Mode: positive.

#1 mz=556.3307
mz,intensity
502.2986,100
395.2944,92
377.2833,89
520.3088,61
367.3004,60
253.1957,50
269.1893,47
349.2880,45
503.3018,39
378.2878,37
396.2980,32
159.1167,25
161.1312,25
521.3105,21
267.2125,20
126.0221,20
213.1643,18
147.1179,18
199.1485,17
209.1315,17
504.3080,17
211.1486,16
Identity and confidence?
Ion formula C29H50NO7S+; adduct and structure open. Estimated probability 1.00. RT 278 s.
Fragment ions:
- m/z 126.0221 C2H8NO3S+
- m/z 159.1167 C12H15+
- m/z 161.1312 C12H17+
- m/z 199.1485 C15H19+
- m/z 209.1315 C16H17+
- m/z 211.1486 C16H19+
- m/z 213.1643 C16H21+
- m/z 253.1957 C19H25+
- m/z 267.2125 C17H31S+
- m/z 269.1893 C19H25O+
- m/z 349.2880 C26H37+
- m/z 367.3004 C26H39O+ (C3H11NO6S lost)
- m/z 377.2833 C27H37O+ (C2H13NO6S lost)
- m/z 395.2944 C27H39O2+ (C2H11NO5S lost)
- m/z 502.2986 C29H44NO4S+ (3 H2O lost)
- m/z 520.3088 C29H46NO5S+ (2 H2O lost)

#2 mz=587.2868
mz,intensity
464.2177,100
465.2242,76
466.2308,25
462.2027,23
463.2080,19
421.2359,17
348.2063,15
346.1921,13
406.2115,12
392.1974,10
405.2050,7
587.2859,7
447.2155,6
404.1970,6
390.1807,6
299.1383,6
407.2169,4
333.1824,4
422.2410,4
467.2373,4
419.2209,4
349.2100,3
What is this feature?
Ion C33H39N4O6+, likely [M+H]+ of C33H38N4O6; structure open. Estimated probability 0.99. RT 277 s.
Fragment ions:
- m/z 299.1383 C17H19N2O3+
- m/z 348.2063 C22H26N3O+
- m/z 390.1807 C23H24N3O3+ (C10H15NO3 lost)
- m/z 404.1970 C24H26N3O3+ (C9H13NO3 lost)
- m/z 406.2115 C24H28N3O3+ (C9H11NO3 lost)
- m/z 421.2359 C27H33O4+ (C6H6N4O2 lost)
- m/z 447.2155 C28H31O5+ (C5H8N4O lost)
- m/z 462.2027 C26H28N3O5+ (C7H11NO lost)
- m/z 463.2080 C26H29N3O5+•
- m/z 464.2177 C26H30N3O5+ (C7H9NO lost)
- m/z 466.2308 C26H32N3O5+ (C7H7NO lost)
- m/z 587.2859 C33H39N4O6+ precursor
Chance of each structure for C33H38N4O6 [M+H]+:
- C=CC1=C(C)C(Cc2[nH]c(C=c3[nH]c(=CC4=NC(=O)C(C)C4=CC)c(C)c3CCC(=O)O)c(CCC(=O)O)c2C)NC1=O: 0.22
- not listed: 0.78

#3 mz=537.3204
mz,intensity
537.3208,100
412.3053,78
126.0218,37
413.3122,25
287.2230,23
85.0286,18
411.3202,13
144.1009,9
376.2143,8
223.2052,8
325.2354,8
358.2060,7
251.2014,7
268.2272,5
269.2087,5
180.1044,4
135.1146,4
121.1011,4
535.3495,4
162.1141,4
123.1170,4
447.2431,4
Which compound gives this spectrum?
Ion C25H49N2O8S+, likely [M+H]+ of C25H48N2O8S; structure open. Estimated probability 0.92. RT 276 s.
Fragment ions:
- m/z 85.0286 C4H5O2+
- m/z 121.1011 C9H13+
- m/z 123.1170 C9H15+
- m/z 126.0218 C2H8NO3S+
- m/z 144.1009 C7H14NO2+
- m/z 180.1044 C7H18NO2S+
- m/z 223.2052 C15H27O+
- m/z 268.2272 C16H30NO2+
- m/z 287.2230 C19H29NO+•
- m/z 325.2354 C19H33O4+
- m/z 376.2143 C18H34NO5S+ (C7H15NO3 lost)
- m/z 411.3202 C23H43N2O4+ (C2H6O4S lost)
- m/z 412.3053 C23H42NO5+ (C2H7NO3S lost)
- m/z 537.3208 C25H49N2O8S+ precursor
Chance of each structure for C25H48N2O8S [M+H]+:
- C[N+](C)(C)CC(CC(=O)[O-])OC(=O)CCCCCCCCCCCCCCC(=O)NCCS(=O)(=O)O (in silico): 0.22
- not listed: 0.78

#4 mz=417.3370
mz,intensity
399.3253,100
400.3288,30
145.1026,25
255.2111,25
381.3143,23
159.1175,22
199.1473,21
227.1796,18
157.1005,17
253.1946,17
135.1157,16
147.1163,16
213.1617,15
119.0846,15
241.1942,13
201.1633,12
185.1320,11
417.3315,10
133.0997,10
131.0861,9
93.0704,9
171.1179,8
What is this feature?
Ion formula C27H45O3+; adduct and structure open. Estimated probability 1.00. RT 281 s.
Fragment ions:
- m/z 93.0704 C7H9+
- m/z 119.0846 C9H11+
- m/z 131.0861 C10H11+
- m/z 135.1157 C10H15+
- m/z 147.1163 C11H15+
- m/z 157.1005 C12H13+
- m/z 159.1175 C12H15+
- m/z 185.1320 C14H17+
- m/z 199.1473 C15H19+
- m/z 201.1633 C15H21+
- m/z 227.1796 C17H23+ (C10H22O3 lost)
- m/z 241.1942 C18H25+ (C9H20O3 lost)
- m/z 255.2111 C19H27+ (C8H18O3 lost)
- m/z 381.3143 C27H41O+ (2 H2O lost)
- m/z 399.3253 C27H43O2+ (H2O lost)
- m/z 417.3315 C27H45O3+ precursor
Chance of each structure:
- Secalciferol, C=C1CCC(O)CC1=CC=C1CCCC2(C)C1CCC2C(C)CCC(O)C(C)(C)O as [M+H]+: 0.08
- Latimerol, CC(CCCC(CO)CO)C1CCC2C3C(O)CC4CC(O)CCC4(C)C3CC(O)C12C as [M+H-2H2O]+: 0.06
- Tacalcitol, C=C1C(=CC=C2CCCC3(C)C2CCC3C(C)CCC(O)C(C)C)CC(O)CC1O as [M+H]+: 0.05
- not listed: 0.81

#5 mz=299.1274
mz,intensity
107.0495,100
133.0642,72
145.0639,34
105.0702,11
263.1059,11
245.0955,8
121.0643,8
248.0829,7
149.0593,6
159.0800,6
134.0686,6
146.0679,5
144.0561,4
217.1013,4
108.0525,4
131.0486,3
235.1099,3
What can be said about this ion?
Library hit: Enterolactone; C18H18O4; [M+H]+; O=C1OCC(Cc2cccc(O)c2)C1Cc1cccc(O)c1. RT 269 s.
Fragment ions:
- m/z 105.0702 C8H9+ (C10H10O4 lost)
- m/z 107.0495 C7H7O+ (*Cc1cccc(O)c1)
- m/z 121.0643 C8H9O+ (C10H10O3 lost)
- m/z 131.0486 C9H7O+ (C9H12O3 lost)
- m/z 133.0642 C9H9O+ (C9H10O3 lost)
- m/z 145.0639 C10H9O+ (C8H10O3 lost)
- m/z 149.0593 C9H9O2+ (C9H10O2 lost)
- m/z 159.0800 C11H11O+ (C7H8O3 lost)
- m/z 217.1013 C17H13+ (CH6O4 lost)
- m/z 245.0955 C18H13O+ (3 H2O lost)
- m/z 263.1059 C18H15O2+ (2 H2O lost)

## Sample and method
Organism: Mus musculus
MS platform: impact
Preparation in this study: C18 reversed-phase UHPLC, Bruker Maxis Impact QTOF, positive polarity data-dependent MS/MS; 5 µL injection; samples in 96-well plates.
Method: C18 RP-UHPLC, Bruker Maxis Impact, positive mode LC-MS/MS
Keywords: GNPS, Metabolomics, mus musculus
Repository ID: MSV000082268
